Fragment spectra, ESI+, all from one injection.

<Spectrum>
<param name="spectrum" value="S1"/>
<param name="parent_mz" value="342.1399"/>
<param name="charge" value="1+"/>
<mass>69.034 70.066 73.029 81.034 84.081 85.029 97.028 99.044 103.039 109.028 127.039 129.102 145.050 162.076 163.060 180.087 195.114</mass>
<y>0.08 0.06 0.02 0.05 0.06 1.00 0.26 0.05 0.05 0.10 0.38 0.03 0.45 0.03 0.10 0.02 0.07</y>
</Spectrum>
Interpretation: Main product ions: 145.050 C6H9O4+, 85.029 C4H5O2+. C12H24NO10+; most likely C12H20O10 as [M+NH4]+. No structure assigned. Confidence 0.97. Eluted at 0.3 min.
Chance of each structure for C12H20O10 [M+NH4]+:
bis-fructose 2',1:2,1'-dianhydride, OCC1OC2(COC3(CO2)OC(CO)C(O)C3O)C(O)C1O: 11%
OCC1OC(O)C(O)C(O)C1OC1OC2COC(C2O)C1O: 10%
OCC1OC2OCC3(OCC(O)C(O)C3O)OC2C(O)C1O: 10%
OCC1OC2OC3C(OC(CO)C(O)C3O)OC2C(O)C1O: 10%
OCC1OC2OCC3(OC(CO)C(O)C3O)OC2C(O)C1O: 9%
other: 50%

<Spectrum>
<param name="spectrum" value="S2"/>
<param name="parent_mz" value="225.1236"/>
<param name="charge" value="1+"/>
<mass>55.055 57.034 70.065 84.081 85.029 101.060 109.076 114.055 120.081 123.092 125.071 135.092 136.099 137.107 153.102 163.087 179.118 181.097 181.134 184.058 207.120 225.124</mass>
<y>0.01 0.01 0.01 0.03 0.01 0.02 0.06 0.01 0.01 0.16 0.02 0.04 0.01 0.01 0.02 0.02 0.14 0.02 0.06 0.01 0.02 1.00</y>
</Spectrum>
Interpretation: Assigned ions: 181.134 C10H17N2O+, 179.118 C10H15N2O+, 123.092 C7H11N2+, 109.076 C6H9N2+. C11H17N2O3+; most likely C11H16N2O3 as [M+H]+. No structure assigned. Confidence 0.71. Eluted at 0.4 min.

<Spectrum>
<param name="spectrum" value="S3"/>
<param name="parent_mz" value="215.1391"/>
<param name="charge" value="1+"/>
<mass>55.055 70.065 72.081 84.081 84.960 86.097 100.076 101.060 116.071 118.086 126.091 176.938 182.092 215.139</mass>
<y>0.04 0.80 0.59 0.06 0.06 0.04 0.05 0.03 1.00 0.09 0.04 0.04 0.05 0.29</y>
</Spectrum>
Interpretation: Assigned ions: 116.071 C5H10NO2+, 70.065 C4H8N+. Tentative: Valylproline (C10H18N2O3, [M+H]+), CC(C)C(N)C(=O)N1CCCC1C(=O)O, or a close isomer. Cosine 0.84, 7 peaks. Eluted at 0.4 min.

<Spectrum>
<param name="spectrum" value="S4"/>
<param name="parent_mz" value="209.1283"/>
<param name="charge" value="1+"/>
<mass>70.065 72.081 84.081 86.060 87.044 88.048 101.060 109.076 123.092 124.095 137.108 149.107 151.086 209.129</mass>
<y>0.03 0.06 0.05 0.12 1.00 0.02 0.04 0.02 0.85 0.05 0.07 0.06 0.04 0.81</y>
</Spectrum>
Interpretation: Fragment formulas: 123.092 C7H11N2+, 87.044 C4H7O2+, 86.060 C4H8NO+. Composition C11H17N2O2+; not identified further. Confidence 0.97. Eluted at 0.4 min.

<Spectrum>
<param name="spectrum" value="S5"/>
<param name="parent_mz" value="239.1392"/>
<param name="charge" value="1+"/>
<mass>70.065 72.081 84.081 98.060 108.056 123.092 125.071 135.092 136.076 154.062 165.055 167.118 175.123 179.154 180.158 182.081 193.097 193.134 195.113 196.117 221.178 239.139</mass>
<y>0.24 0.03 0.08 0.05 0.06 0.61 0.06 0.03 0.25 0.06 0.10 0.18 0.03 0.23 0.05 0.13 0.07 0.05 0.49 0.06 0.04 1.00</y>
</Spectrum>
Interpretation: Fragments: 195.113 C10H15N2O2+, 182.081 C9H12NO3+, 167.118 C9H15N2O+, 136.076 C8H10NO+, 123.092 C7H11N2+, 70.065 C4H8N+. Tentative composition C12H19N2O3+. Confidence 0.87. Eluted at 0.4 min.

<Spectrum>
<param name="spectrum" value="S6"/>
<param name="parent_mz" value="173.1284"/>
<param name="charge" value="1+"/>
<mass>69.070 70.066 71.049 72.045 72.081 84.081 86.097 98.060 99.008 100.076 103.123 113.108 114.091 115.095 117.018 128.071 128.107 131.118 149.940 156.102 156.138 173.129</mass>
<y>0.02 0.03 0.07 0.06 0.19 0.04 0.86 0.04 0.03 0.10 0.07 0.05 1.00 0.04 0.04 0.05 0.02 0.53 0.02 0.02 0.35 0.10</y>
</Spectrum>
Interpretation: Fragment formulas: 131.118 C6H15N2O+, 114.091 C6H12NO+, 86.097 C5H12N+, 72.081 C4H10N+. N-(4-acetamidobutyl)acetamide, C8H16N2O2, [M+H]+, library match (level 2). SMILES CC(=O)NCCCCNC(C)=O. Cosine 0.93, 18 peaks. Eluted at 0.4 min.

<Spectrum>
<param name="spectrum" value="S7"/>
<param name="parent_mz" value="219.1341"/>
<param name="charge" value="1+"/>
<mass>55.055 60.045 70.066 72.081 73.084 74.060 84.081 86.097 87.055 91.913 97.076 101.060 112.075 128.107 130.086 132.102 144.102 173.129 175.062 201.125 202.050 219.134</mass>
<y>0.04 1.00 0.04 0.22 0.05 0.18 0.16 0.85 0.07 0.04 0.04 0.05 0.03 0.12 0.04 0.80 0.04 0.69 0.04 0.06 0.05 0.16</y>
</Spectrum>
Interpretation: Assigned ions: 86.097 C5H12N+, 60.045 C2H6NO+. Level 2: Serylleucine | C9H18N2O4 | [M+H]+ | CC(C)CC(NC(=O)C(N)CO)C(=O)O Alternative with the same formula: Ser-Ile (CCC(C)C(NC(=O)C(N)CO)C(=O)O). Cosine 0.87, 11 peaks. Eluted at 0.5 min.

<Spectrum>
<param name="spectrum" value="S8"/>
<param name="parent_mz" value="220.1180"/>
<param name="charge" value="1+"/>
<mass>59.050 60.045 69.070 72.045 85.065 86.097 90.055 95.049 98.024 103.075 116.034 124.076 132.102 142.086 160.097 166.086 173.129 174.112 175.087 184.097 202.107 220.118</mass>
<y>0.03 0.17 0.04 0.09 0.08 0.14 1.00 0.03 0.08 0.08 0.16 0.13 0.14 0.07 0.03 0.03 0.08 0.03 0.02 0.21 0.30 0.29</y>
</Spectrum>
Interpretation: Neutral losses: H2O (water) to 202.107. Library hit: pantothenic acid; C9H17NO5; [M+H]+; CC(C)(CO)C(O)C(=O)NCCC(=O)O. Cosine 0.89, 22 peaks. Eluted at 0.5 min.

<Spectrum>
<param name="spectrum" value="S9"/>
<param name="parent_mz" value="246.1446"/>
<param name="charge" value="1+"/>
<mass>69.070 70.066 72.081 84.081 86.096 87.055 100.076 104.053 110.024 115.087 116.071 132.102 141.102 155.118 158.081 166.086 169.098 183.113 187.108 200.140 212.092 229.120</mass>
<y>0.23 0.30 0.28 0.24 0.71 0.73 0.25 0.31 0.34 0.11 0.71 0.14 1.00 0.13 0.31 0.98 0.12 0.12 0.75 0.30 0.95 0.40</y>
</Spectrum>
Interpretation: Fragments: 187.108 C8H15N2O3+, 166.086 C9H12NO2+, 141.102 C7H13N2O+. C10H20N3O4+; most likely C10H19N3O4 as [M+H]+. No structure assigned. Confidence 0.98. Eluted at 0.5 min.
Chance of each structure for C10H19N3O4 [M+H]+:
Asparaginyl-Isoleucine, CCC(C)C(NC(=O)C(N)CC(N)=O)C(=O)O: 11%
Asn-Leu, CC(C)CC(NC(=O)C(N)CC(N)=O)C(=O)O: 5%
other: 84%

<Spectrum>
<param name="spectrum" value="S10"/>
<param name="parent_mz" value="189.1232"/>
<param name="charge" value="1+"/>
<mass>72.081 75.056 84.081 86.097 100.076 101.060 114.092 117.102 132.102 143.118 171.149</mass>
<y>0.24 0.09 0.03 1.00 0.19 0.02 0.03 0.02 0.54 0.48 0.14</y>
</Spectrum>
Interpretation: Fragments: 143.118 C7H15N2O+, 132.102 C6H14NO2+, 100.076 C5H10NO+, 86.097 C5H12N+, 75.056 C2H7N2O+, 72.081 C4H10N+. C8H17N2O3+; most likely C8H16N2O3 as [M+H]+. No structure assigned. Confidence 0.97. Eluted at 0.6 min.
Chance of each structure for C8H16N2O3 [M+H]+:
Gly-Ile, CCC(C)C(NC(=O)CN)C(=O)O: 14%
Gly-Leu, CC(C)CC(NC(=O)CN)C(=O)O: 7%
other: 79%

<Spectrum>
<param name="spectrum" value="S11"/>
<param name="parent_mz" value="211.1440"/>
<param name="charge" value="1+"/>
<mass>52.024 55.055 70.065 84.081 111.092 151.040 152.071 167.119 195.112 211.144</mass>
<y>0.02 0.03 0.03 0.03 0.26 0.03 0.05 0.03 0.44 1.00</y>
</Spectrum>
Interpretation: Main product ions: 195.112 C10H15N2O2+, 111.092 C6H11N2+. Composition C11H19N2O2+; not identified further. Confidence 0.94. Eluted at 0.6 min.

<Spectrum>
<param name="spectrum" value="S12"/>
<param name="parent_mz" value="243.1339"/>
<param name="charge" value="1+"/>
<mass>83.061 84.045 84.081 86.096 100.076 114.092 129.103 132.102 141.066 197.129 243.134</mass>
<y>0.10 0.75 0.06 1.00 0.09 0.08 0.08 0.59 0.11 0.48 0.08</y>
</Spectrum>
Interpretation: Peaks explained: 86.096 C5H12N+, 84.045 C4H6NO+. Composition C11H19N2O4+; not identified further. Confidence 1.00. Eluted at 0.6 min.

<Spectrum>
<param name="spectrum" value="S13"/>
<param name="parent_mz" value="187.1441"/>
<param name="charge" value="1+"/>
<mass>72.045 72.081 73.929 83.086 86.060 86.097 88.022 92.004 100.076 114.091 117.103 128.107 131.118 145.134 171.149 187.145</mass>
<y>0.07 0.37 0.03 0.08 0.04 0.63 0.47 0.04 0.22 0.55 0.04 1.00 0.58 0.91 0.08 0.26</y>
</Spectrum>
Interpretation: Fragments: 145.134 C7H17N2O+, 131.118 C6H15N2O+, 128.107 C7H14NO+, 86.097 C5H12N+. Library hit: N-(5-acetamidopentyl)acetamide; C9H18N2O2; [M+H]+; CC(=O)NCCCCCNC(C)=O. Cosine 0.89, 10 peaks. Eluted at 0.7 min.

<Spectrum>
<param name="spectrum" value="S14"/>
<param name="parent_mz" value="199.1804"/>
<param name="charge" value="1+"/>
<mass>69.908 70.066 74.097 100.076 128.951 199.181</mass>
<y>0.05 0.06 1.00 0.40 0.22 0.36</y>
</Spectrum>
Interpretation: Main product ions: 100.076 C5H10NO+, 74.097 C4H12N+, 70.066 C4H8N+. C11H23N2O+; most likely C11H22N2O as [M+H]+. No structure assigned. Likely class: Organic carbonic acids and derivatives. Confidence 0.97. Eluted at 0.7 min.
Chance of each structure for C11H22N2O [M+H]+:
3-cyclohexyl-1,1-diethylurea, CCN(CC)C(=O)NC1CCCCC1: 18%
other: 82%

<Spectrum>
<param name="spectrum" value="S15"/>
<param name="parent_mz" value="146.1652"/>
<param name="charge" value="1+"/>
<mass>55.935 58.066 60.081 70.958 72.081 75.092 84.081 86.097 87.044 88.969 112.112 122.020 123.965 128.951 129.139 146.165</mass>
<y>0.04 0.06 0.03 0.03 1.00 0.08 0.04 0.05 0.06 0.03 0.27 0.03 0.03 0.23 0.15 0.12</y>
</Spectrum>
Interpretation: Fragment formulas: 129.139 C7H17N2+, 75.092 C3H11N2+, 72.081 C4H10N+, 58.066 C3H8N+. Level 2: spermidine | C7H19N3 | [M+H]+ | NCCCCNCCCN. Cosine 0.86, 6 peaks. Eluted at 0.7 min.

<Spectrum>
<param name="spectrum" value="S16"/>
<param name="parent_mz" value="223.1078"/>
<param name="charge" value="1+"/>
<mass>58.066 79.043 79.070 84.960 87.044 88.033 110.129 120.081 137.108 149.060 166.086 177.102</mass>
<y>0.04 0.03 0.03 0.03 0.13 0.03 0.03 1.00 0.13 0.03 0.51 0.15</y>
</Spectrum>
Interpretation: Neutral losses: CH2O2 (formic acid (or H2O + CO)) to 177.102. Marker ions: 120.081 phenylalanine immonium. C11H14N2O3, [M+H]+: Glycyl-L-phenylalanine or an isomer (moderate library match). NCC(=O)NC(Cc1ccccc1)C(=O)O. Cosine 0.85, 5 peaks. Eluted at 0.8 min.

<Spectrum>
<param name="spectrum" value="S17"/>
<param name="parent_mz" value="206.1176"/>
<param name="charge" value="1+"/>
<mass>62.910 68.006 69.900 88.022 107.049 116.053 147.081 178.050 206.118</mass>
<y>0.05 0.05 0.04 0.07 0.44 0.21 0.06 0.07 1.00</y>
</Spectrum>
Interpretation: Peaks explained: 147.081 C10H11O+, 107.049 C7H7O+. Composition C12H16NO2+; not identified further. Confidence 0.96. Eluted at 1.2 min.

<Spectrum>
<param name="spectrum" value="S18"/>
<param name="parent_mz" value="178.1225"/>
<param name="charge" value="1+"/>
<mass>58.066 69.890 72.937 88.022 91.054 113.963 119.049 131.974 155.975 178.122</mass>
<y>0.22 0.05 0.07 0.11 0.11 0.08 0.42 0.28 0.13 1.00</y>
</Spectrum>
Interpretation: Assigned ions: 119.049 C8H7O+, 91.054 C7H7+, 58.066 C3H8N+. Composition C11H16NO+; not identified further. Confidence 0.97. Eluted at 1.4 min.
Chance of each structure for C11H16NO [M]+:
(2-formylphenyl)methyl-trimethylazanium, C[N+](C)(C)Cc1ccccc1C=O: 29%
(3-formylphenyl)methyl-trimethylazanium, C[N+](C)(C)Cc1cccc(C=O)c1: 23%
trimethyl(phenacyl)azanium, C[N+](C)(C)CC(=O)c1ccccc1: 12%
(4-formylphenyl)methyl-trimethylazanium, C[N+](C)(C)Cc1ccc(C=O)cc1: 4%
other: 32%

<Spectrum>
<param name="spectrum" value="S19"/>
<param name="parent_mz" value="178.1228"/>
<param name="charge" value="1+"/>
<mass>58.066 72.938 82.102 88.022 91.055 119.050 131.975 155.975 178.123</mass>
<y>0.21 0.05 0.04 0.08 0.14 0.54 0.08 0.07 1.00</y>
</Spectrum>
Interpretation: Peaks explained: 119.050 C8H7O+, 91.055 C7H7+, 58.066 C3H8N+. Composition C11H16NO+; not identified further. Confidence 1.00. Eluted at 1.9 min.
Chance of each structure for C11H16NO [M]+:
trimethyl(phenacyl)azanium, C[N+](C)(C)CC(=O)c1ccccc1: 23%
(3-formylphenyl)methyl-trimethylazanium, C[N+](C)(C)Cc1cccc(C=O)c1: 18%
(2-formylphenyl)methyl-trimethylazanium, C[N+](C)(C)Cc1ccccc1C=O: 17%
(4-formylphenyl)methyl-trimethylazanium, C[N+](C)(C)Cc1ccc(C=O)cc1: 4%
other: 38%

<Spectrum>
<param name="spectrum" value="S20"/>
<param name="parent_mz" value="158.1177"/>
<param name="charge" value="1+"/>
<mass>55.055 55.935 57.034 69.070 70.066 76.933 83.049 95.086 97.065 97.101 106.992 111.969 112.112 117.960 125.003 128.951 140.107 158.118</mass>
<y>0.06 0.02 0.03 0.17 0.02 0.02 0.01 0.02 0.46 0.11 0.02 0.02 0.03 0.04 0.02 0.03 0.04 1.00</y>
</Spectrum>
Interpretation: Fragments: 140.107 C8H14NO+, 97.101 C7H13+, 97.065 C6H9O+, 69.070 C5H9+, 57.034 C3H5O+, 55.055 C4H7+. Composition C8H16NO2+; not identified further. Confidence 1.00. Eluted at 2.0 min.

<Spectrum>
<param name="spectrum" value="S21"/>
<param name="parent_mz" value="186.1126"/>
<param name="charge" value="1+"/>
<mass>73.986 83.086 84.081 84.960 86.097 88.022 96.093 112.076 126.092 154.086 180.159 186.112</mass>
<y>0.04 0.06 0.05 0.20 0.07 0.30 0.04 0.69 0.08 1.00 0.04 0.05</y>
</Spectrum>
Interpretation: Composition C9H16NO3+; not identified further. Confidence 1.00. Eluted at 2.0 min.

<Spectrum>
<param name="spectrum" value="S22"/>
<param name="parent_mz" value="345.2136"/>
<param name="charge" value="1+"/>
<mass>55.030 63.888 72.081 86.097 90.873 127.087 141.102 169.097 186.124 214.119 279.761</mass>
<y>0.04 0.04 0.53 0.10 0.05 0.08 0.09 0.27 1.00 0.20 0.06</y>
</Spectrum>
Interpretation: Assigned ions: 214.119 C9H16N3O3+, 186.124 C8H16N3O2+, 169.097 C8H13N2O2+, 72.081 C4H10N+. C15H29N4O5+; most likely C15H28N4O5 as [M+H]+. No structure assigned. Confidence 0.95. Eluted at 2.1 min.
Chance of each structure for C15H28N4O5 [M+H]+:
Asn-Val-Ile, CCC(C)C(NC(=O)C(NC(=O)C(N)CC(N)=O)C(C)C)C(=O)O: 11%
Asn-Val-Leu, CC(C)CC(NC(=O)C(NC(=O)C(N)CC(N)=O)C(C)C)C(=O)O: 5%
other: 84%

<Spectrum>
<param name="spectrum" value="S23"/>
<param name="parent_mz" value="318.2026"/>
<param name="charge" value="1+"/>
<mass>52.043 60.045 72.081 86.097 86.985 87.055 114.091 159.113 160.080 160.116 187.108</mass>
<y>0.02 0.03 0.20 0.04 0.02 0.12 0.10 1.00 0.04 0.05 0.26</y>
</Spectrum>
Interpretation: Fragments: 187.108 C8H15N2O3+, 159.113 C7H15N2O2+, 114.091 C6H12NO+, 87.055 C3H7N2O+, 72.081 C4H10N+. C14H28N3O5+; most likely C14H27N3O5 as [M+H]+. No structure assigned. Likely class: Carboxylic acids and derivatives. Confidence 1.00. Eluted at 2.1 min.
Chance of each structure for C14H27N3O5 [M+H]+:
Ser-Val-Leu, CC(C)CC(NC(=O)C(NC(=O)C(N)CO)C(C)C)C(=O)O: 15%
Ser-Val-Ile, CCC(C)C(NC(=O)C(NC(=O)C(N)CO)C(C)C)C(=O)O: 12%
other: 73%

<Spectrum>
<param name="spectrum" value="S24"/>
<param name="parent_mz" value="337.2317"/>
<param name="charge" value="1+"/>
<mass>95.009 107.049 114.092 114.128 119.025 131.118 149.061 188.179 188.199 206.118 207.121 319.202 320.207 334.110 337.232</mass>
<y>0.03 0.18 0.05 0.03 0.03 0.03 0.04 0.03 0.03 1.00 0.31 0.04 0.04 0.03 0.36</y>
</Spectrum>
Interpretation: Unknown. Eluted at 2.1 min.

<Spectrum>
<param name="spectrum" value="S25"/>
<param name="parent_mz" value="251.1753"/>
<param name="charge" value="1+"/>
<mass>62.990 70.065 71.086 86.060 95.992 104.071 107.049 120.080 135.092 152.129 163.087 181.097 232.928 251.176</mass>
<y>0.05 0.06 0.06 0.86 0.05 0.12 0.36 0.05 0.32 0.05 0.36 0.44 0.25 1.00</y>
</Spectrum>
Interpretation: Peaks explained: 181.097 C9H13N2O2+, 163.087 C9H11N2O+, 135.092 C8H11N2+, 107.049 C7H7O+, 104.071 C4H10NO2+, 86.060 C4H8NO+. C14H23N2O2+; most likely C14H22N2O2 as [M+H]+. No structure assigned. Confidence 0.76. Eluted at 2.1 min.

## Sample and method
Sample origin: Rattus norvegicus
MS platform: Q Exactive
Preparation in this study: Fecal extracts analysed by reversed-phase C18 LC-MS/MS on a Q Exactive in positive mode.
Setting: chronic disruption of rhythms
Treatment: prebiotic diet
Material: feces
Data set: ONR Primary - Rat - fecal
Tags: ONR, Stool, metabolomics, sleep, GNPS
